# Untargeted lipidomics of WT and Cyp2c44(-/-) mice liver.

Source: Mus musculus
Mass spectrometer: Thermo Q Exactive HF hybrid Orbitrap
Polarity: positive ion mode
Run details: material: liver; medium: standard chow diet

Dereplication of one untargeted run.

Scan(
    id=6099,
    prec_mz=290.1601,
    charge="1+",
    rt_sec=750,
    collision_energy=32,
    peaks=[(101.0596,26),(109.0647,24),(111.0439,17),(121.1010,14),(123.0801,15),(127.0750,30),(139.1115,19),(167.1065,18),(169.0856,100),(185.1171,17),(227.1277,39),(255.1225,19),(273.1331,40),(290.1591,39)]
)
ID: Ion formula C13H24NO6+; adduct and structure open. (p = 0.99).
Fragment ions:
- m/z 290.1591 C13H24NO6+ (precursor)
- m/z 273.1331 C13H21O6+ (loss of NH3)
- m/z 255.1225 C13H19O5+ (loss of H2O + NH3)
- m/z 227.1277 C12H19O4+ (loss of CH5NO2)
- m/z 185.1171 C10H17O3+
- m/z 169.0856 C9H13O3+
- m/z 167.1065 C10H15O2+
- m/z 139.1115 C9H15O+
- m/z 127.0750 C7H11O2+
- m/z 111.0439 C6H7O2+
- m/z 109.0647 C7H9O+
- m/z 101.0596 C5H9O2+

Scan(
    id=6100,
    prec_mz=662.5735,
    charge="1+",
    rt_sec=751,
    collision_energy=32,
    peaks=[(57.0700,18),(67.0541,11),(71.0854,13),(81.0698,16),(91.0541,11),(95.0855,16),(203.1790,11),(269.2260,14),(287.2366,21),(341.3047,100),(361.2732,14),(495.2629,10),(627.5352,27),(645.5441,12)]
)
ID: diacylglycerol; DG 18:0_20:4; C41H72O5; [M+NH4]+.
Fragment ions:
- m/z 645.5441 C41H73O5+ (loss of NH3)
- m/z 627.5352 C41H71O4+ (loss of H2O + NH3)
- m/z 361.2732 C23H37O3+
- m/z 341.3047 C21H41O3+
- m/z 287.2366 C20H31O+
- m/z 269.2260 C20H29+
- m/z 203.1790 C15H23+
- m/z 95.0855 C7H11+
- m/z 91.0541 C7H7+
- m/z 81.0698 C6H9+
- m/z 71.0854 C5H11+
- m/z 67.0541 C5H7+
- m/z 57.0700 C4H9+

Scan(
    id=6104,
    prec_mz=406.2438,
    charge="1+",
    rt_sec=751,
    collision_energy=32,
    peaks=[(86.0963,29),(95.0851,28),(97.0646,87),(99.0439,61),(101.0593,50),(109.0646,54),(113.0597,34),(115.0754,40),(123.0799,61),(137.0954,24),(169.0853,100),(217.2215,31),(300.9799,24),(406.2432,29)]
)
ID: Ion formula C19H36NO8+; adduct and structure open. (p = 0.93).
Fragment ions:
- m/z 406.2432 C19H36NO8+ (precursor)
- m/z 169.0853 C9H13O3+
- m/z 137.0954 C9H13O+
- m/z 115.0754 C6H11O2+
- m/z 113.0597 C6H9O2+
- m/z 109.0646 C7H9O+
- m/z 101.0593 C5H9O2+
- m/z 99.0439 C5H7O2+
- m/z 97.0646 C6H9O+
- m/z 95.0851 C7H11+

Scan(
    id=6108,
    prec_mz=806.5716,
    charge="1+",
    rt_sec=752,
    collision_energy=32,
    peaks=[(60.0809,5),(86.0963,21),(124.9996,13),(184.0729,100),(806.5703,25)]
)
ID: Fragments are those of a phosphatidylcholine. Mass fits PC 38:6, C46H80NO8P, as [M+H]+. Only the total of carbons and double bonds is known.
Fragment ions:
- m/z 806.5703 C46H81NO8P+ (precursor)
- m/z 184.0729 C5H15NO4P+
- m/z 124.9996 C2H6O4P+
- m/z 86.0963 C5H12N+
- m/z 60.0809 C3H10N+

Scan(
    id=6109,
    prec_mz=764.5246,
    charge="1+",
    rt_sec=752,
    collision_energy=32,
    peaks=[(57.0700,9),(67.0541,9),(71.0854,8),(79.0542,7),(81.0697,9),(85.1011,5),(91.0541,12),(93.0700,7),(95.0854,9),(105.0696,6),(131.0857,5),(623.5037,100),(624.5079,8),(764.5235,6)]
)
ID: Level 3: PE 38:6 | C43H74NO8P | [M+H]+. Only the total of carbons and double bonds is known.
Fragment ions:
- m/z 764.5235 C43H75NO8P+ (precursor)
- m/z 623.5037 C41H67O4+
- m/z 131.0857 C10H11+
- m/z 105.0696 C8H9+
- m/z 95.0854 C7H11+
- m/z 93.0700 C7H9+
- m/z 91.0541 C7H7+
- m/z 85.1011 C6H13+
- m/z 81.0697 C6H9+
- m/z 79.0542 C6H7+
- m/z 71.0854 C5H11+
- m/z 67.0541 C5H7+
- m/z 57.0700 C4H9+
